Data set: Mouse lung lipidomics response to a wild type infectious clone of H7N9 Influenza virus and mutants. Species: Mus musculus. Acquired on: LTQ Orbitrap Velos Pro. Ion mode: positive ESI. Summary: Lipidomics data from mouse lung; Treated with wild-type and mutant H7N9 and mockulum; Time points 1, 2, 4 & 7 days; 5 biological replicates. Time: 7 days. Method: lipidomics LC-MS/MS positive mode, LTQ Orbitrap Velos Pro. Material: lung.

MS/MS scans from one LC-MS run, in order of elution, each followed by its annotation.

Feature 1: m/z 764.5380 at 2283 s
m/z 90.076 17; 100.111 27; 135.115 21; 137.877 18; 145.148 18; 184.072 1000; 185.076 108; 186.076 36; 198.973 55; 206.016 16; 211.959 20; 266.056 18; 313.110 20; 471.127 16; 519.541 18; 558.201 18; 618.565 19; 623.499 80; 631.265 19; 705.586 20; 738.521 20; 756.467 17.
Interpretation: Lipid PS 34:0 (C40H78NO10P, [M+H]+); chains and positions are not fixed. Confidence 0.94.
Assigned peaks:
184.072 C5H15NO4P+
623.499 C34H72O7P+

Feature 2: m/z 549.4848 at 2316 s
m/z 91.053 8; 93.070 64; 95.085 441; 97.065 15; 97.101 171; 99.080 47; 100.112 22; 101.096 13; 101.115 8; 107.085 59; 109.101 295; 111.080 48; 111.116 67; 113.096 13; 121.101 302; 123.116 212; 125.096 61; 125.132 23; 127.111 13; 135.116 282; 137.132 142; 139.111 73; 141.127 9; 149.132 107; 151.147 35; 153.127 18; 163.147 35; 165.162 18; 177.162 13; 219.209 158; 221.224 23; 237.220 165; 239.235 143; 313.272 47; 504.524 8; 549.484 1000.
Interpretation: The ion is C35H65O4+. Class: Glycerolipids. Confidence 0.99.
Assigned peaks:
93.070 C7H9+
95.085 C7H11+
97.101 C7H13+
99.080 C6H11O+
107.085 C8H11+
109.101 C8H13+
111.080 C7H11O+
111.116 C8H15+
121.101 C9H13+
123.116 C9H15+
125.096 C8H13O+
125.132 C9H17+
135.116 C10H15+
137.132 C10H17+
139.111 C9H15O+
149.132 C11H17+
151.147 C11H19+
153.127 C10H17O+
163.147 C12H19+
165.162 C12H21+
219.209 C16H27+
237.220 C16H29O+
239.235 C16H31O+
313.272 C19H37O3+
549.484 C35H65O4+ (precursor)

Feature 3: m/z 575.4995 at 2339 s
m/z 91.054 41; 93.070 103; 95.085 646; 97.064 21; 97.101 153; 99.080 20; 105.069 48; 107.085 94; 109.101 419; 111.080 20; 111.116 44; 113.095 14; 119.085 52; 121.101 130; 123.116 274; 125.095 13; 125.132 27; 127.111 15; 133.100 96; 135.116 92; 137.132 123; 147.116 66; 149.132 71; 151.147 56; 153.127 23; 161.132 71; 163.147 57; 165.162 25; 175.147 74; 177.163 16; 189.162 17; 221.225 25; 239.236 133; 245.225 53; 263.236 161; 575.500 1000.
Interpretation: The ion is C37H67O4+. Class: Glycerolipids. Confidence 0.99.
Assigned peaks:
91.054 C7H7+
93.070 C7H9+
95.085 C7H11+
97.101 C7H13+
105.069 C8H9+
107.085 C8H11+
109.101 C8H13+
111.116 C8H15+
119.085 C9H11+
121.101 C9H13+
123.116 C9H15+
125.132 C9H17+
133.100 C10H13+
135.116 C10H15+
137.132 C10H17+
147.116 C11H15+
149.132 C11H17+
151.147 C11H19+
161.132 C12H17+
163.147 C12H19+
175.147 C13H19+
239.236 C16H31O+
245.225 C18H29+
263.236 C18H31O+
575.500 C37H67O4+ (precursor)

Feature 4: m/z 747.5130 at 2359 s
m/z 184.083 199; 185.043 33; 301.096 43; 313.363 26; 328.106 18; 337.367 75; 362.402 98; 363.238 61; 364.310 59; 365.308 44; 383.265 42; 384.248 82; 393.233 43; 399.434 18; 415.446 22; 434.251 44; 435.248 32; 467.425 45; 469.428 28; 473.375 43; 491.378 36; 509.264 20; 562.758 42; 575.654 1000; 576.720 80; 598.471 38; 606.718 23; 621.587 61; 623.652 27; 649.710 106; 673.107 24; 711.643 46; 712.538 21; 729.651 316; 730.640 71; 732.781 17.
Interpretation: No annotation.

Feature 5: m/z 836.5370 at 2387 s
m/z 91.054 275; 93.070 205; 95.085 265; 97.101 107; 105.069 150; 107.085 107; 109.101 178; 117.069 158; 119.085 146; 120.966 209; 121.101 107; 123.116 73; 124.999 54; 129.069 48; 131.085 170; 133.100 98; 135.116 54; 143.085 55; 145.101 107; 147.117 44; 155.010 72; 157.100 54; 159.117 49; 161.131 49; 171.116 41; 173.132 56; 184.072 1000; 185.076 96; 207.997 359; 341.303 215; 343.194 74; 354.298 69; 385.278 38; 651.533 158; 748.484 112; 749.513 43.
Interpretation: Lipid PS 40:6 (C46H78NO10P, [M+H]+); chains and positions are not fixed. Confidence 0.97.
Assigned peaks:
91.054 C7H7+
93.070 C7H9+
95.085 C7H11+
97.101 C7H13+
105.069 C8H9+
107.085 C8H11+
109.101 C8H13+
117.069 C9H9+
119.085 C9H11+
121.101 C9H13+
123.116 C9H15+
124.999 C2H6O4P+
129.069 C10H9+
131.085 C10H11+
133.100 C10H13+
135.116 C10H15+
143.085 C11H11+
145.101 C11H13+
147.117 C11H15+
155.010 C3H8O5P+
157.100 C12H13+
159.117 C12H15+
161.131 C12H17+
171.116 C13H15+
173.132 C13H17+
184.072 C5H15NO4P+
341.303 C21H41O3+
354.298 C21H40NO3+
651.533 C43H71O4+

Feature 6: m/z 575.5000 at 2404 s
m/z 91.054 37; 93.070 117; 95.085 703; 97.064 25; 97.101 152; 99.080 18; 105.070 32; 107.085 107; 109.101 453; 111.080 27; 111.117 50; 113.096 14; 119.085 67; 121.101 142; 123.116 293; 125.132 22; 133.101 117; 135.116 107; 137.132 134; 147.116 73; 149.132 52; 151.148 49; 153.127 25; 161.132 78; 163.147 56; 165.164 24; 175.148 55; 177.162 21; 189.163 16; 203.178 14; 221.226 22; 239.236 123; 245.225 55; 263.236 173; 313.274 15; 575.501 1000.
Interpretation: The ion is C37H67O4+. Class: Glycerolipids. Confidence 0.99.
Assigned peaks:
91.054 C7H7+
93.070 C7H9+
95.085 C7H11+
97.101 C7H13+
105.070 C8H9+
107.085 C8H11+
109.101 C8H13+
111.117 C8H15+
119.085 C9H11+
121.101 C9H13+
123.116 C9H15+
133.101 C10H13+
135.116 C10H15+
137.132 C10H17+
147.116 C11H15+
149.132 C11H17+
151.148 C11H19+
161.132 C12H17+
163.147 C12H19+
175.148 C13H19+
239.236 C16H31O+
245.225 C18H29+
263.236 C18H31O+
575.501 C37H67O4+ (precursor)

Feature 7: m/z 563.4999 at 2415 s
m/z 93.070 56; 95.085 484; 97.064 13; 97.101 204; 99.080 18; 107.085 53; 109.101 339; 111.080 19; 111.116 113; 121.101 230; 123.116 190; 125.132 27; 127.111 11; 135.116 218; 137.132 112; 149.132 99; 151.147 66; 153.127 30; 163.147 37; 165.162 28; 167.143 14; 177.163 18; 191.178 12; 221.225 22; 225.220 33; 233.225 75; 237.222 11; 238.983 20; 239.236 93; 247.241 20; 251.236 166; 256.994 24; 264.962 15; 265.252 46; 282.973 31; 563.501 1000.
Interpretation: The ion is C36H67O4+. Class: Glycerolipids. Confidence 0.99.
Assigned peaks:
93.070 C7H9+
95.085 C7H11+
97.101 C7H13+
107.085 C8H11+
109.101 C8H13+
111.116 C8H15+
121.101 C9H13+
123.116 C9H15+
125.132 C9H17+
135.116 C10H15+
137.132 C10H17+
149.132 C11H17+
151.147 C11H19+
153.127 C10H17O+
163.147 C12H19+
165.162 C12H21+
221.225 C16H29+
225.220 C15H29O+
233.225 C17H29+
239.236 C16H31O+
247.241 C18H31+
251.236 C17H31O+
265.252 C18H33O+
563.501 C36H67O4+ (precursor)

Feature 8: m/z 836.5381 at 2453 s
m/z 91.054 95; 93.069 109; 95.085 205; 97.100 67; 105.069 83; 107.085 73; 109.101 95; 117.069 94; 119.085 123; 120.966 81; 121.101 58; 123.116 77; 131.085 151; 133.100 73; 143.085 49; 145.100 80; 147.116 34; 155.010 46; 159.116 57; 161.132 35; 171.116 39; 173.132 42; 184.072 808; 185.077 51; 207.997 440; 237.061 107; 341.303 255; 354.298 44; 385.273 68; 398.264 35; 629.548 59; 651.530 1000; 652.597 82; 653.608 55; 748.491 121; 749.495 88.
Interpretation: Fragments are those of a phosphatidylserine. Mass fits PS 40:6, C46H78NO10P, as [M+H]+.
Assigned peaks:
91.054 C7H7+
93.069 C7H9+
95.085 C7H11+
97.100 C7H13+
105.069 C8H9+
107.085 C8H11+
109.101 C8H13+
117.069 C9H9+
119.085 C9H11+
121.101 C9H13+
123.116 C9H15+
131.085 C10H11+
133.100 C10H13+
143.085 C11H11+
145.100 C11H13+
155.010 C3H8O5P+
159.116 C12H15+
173.132 C13H17+
237.061 C11H11NO5+•
341.303 C21H41O3+
354.298 C21H40NO3+
385.273 C25H37O3+
629.548 C41H73O4+
652.597 C44H78NO2+

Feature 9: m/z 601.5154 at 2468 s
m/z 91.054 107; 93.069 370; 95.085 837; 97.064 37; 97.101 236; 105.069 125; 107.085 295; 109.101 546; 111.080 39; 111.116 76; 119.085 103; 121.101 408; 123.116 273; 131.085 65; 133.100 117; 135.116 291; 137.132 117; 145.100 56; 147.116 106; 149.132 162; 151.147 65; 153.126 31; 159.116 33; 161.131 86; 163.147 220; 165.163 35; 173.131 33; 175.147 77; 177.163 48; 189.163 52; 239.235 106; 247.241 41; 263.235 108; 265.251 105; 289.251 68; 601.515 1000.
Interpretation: Likely formula C39H70O5 ([M+H-H2O]+, ion C39H69O4+). Class: Glycerolipids. Confidence 0.96.
Assigned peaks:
91.054 C7H7+
93.069 C7H9+
95.085 C7H11+
97.064 C6H9O+
97.101 C7H13+
105.069 C8H9+
107.085 C8H11+
109.101 C8H13+
111.080 C7H11O+
111.116 C8H15+
119.085 C9H11+
121.101 C9H13+
123.116 C9H15+
131.085 C10H11+
133.100 C10H13+
135.116 C10H15+
137.132 C10H17+
145.100 C11H13+
147.116 C11H15+
149.132 C11H17+
151.147 C11H19+
161.131 C12H17+
163.147 C12H19+
165.163 C12H21+
175.147 C13H19+
177.163 C13H21+
189.163 C14H21+
239.235 C16H31O+
247.241 C18H31+
263.235 C18H31O+
265.251 C18H33O+
289.251 C20H33O+
601.515 C39H69O4+ (precursor)

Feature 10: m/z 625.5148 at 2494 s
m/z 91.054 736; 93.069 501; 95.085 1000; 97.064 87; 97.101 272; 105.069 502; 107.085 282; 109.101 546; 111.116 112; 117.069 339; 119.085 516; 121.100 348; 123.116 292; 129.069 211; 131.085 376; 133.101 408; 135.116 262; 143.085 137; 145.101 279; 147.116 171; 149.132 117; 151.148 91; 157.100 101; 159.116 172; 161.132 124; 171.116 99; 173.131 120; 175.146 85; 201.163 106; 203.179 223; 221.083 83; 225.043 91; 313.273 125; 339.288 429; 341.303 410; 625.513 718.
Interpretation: Likely formula C41H70O5 ([M+H-H2O]+, ion C41H69O4+). Class: Glycerolipids. Confidence 0.97.
Assigned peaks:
91.054 C7H7+
93.069 C7H9+
95.085 C7H11+
97.064 C6H9O+
97.101 C7H13+
105.069 C8H9+
107.085 C8H11+
109.101 C8H13+
111.116 C8H15+
117.069 C9H9+
119.085 C9H11+
121.100 C9H13+
123.116 C9H15+
129.069 C10H9+
131.085 C10H11+
133.101 C10H13+
135.116 C10H15+
143.085 C11H11+
145.101 C11H13+
147.116 C11H15+
149.132 C11H17+
151.148 C11H19+
157.100 C12H13+
159.116 C12H15+
161.132 C12H17+
171.116 C13H15+
173.131 C13H17+
175.146 C13H19+
201.163 C15H21+
203.179 C15H23+
313.273 C19H37O3+
339.288 C21H39O3+
341.303 C21H41O3+
625.513 C41H69O4+ (precursor)

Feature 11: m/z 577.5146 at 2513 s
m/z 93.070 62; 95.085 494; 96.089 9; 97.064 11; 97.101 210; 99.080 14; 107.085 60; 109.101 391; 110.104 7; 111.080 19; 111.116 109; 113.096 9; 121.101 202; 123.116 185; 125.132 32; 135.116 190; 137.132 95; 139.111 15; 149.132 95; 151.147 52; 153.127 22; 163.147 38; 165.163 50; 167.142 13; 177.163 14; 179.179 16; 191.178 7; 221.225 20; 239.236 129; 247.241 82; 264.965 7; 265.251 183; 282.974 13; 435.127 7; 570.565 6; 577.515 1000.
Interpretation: The ion is C37H69O4+. Class: Glycerolipids. Confidence 1.00.
Assigned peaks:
93.070 C7H9+
95.085 C7H11+
97.101 C7H13+
107.085 C8H11+
109.101 C8H13+
111.116 C8H15+
121.101 C9H13+
123.116 C9H15+
125.132 C9H17+
135.116 C10H15+
137.132 C10H17+
149.132 C11H17+
151.147 C11H19+
153.127 C10H17O+
163.147 C12H19+
165.163 C12H21+
221.225 C16H29+
239.236 C16H31O+
247.241 C18H31+
265.251 C18H33O+
577.515 C37H69O4+ (precursor)

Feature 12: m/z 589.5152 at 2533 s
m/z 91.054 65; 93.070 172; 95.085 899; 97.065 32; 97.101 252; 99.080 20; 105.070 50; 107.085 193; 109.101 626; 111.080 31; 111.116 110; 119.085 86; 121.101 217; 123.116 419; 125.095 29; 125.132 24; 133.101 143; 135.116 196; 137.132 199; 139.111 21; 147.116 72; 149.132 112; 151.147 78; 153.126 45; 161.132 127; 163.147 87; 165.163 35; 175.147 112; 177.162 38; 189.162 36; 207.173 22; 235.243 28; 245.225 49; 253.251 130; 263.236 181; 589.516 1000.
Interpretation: The ion is C38H69O4+. Class: Glycerolipids. Confidence 1.00.
Assigned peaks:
91.054 C7H7+
93.070 C7H9+
95.085 C7H11+
97.101 C7H13+
105.070 C8H9+
107.085 C8H11+
109.101 C8H13+
111.116 C8H15+
119.085 C9H11+
121.101 C9H13+
123.116 C9H15+
133.101 C10H13+
135.116 C10H15+
137.132 C10H17+
147.116 C11H15+
149.132 C11H17+
151.147 C11H19+
153.126 C10H17O+
161.132 C12H17+
163.147 C12H19+
175.147 C13H19+
177.162 C13H21+
189.162 C14H21+
245.225 C18H29+
253.251 C17H33O+
263.236 C18H31O+
589.516 C38H69O4+ (precursor)

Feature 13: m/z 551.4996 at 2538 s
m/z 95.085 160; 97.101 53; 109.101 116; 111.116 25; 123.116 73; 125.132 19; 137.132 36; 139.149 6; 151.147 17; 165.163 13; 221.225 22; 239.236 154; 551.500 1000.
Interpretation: The ion is C35H67O4+. Class: Glycerolipids. Confidence 1.00.
Assigned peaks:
95.085 C7H11+
97.101 C7H13+
109.101 C8H13+
111.116 C8H15+
123.116 C9H15+
125.132 C9H17+
137.132 C10H17+
151.147 C11H19+
165.163 C12H21+
221.225 C16H29+
239.236 C16H31O+
551.500 C35H67O4+ (precursor)

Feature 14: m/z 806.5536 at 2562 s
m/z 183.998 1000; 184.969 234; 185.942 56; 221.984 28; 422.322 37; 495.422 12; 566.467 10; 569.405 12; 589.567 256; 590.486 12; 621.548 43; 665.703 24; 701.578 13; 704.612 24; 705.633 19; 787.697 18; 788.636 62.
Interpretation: Not annotated.

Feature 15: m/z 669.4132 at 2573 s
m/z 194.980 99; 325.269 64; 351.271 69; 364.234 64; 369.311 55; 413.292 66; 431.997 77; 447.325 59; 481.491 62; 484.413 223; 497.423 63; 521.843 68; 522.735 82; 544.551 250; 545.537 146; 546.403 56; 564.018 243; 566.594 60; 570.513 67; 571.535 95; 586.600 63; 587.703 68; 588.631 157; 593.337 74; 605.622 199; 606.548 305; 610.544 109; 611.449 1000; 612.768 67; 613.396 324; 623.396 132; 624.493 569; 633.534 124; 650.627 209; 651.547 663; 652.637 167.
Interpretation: Unassigned.

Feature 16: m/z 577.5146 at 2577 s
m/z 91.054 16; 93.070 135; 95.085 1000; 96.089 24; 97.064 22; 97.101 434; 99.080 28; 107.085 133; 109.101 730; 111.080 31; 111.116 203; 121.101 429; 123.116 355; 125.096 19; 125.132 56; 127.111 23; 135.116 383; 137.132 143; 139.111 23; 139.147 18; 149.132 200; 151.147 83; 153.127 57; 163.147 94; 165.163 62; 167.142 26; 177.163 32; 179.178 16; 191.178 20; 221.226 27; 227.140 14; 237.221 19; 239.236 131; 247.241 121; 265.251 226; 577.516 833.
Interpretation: The ion is C37H69O4+. Class: Glycerolipids. Confidence 1.00.
Assigned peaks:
93.070 C7H9+
95.085 C7H11+
97.101 C7H13+
107.085 C8H11+
109.101 C8H13+
111.116 C8H15+
121.101 C9H13+
123.116 C9H15+
125.132 C9H17+
135.116 C10H15+
137.132 C10H17+
149.132 C11H17+
151.147 C11H19+
153.127 C10H17O+
163.147 C12H19+
165.163 C12H21+
239.236 C16H31O+
247.241 C18H31+
265.251 C18H33O+
577.516 C37H69O4+ (precursor)

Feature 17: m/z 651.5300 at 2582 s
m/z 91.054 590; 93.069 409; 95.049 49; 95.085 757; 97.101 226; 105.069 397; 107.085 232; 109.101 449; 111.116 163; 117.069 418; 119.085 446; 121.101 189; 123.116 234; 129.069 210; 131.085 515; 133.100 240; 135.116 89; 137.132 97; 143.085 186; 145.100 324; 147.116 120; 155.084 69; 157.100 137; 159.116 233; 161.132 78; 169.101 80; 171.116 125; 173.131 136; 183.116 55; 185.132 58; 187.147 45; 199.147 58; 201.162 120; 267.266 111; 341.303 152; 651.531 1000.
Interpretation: Likely formula C43H72O5 ([M+H-H2O]+, ion C43H71O4+). Class: Glycerolipids. Confidence 0.95.
Assigned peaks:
91.054 C7H7+
93.069 C7H9+
95.049 C6H7O+
95.085 C7H11+
97.101 C7H13+
105.069 C8H9+
107.085 C8H11+
109.101 C8H13+
111.116 C8H15+
117.069 C9H9+
119.085 C9H11+
121.101 C9H13+
123.116 C9H15+
129.069 C10H9+
131.085 C10H11+
133.100 C10H13+
135.116 C10H15+
137.132 C10H17+
143.085 C11H11+
145.100 C11H13+
147.116 C11H15+
155.084 C12H11+
157.100 C12H13+
159.116 C12H15+
161.132 C12H17+
169.101 C13H13+
171.116 C13H15+
173.131 C13H17+
183.116 C14H15+
185.132 C14H17+
187.147 C14H19+
199.147 C15H19+
201.162 C15H21+
267.266 C18H35O+
341.303 C21H41O3+
651.531 C43H71O4+ (precursor)

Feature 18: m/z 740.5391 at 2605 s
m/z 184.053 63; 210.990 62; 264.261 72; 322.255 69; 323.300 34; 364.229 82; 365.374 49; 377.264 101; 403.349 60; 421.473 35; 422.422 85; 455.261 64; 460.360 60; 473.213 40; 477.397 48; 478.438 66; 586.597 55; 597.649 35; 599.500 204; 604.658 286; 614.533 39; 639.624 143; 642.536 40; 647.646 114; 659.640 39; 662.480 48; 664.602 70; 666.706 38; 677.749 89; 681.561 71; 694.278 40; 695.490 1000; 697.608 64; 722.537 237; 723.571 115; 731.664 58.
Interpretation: No confident match or formula.
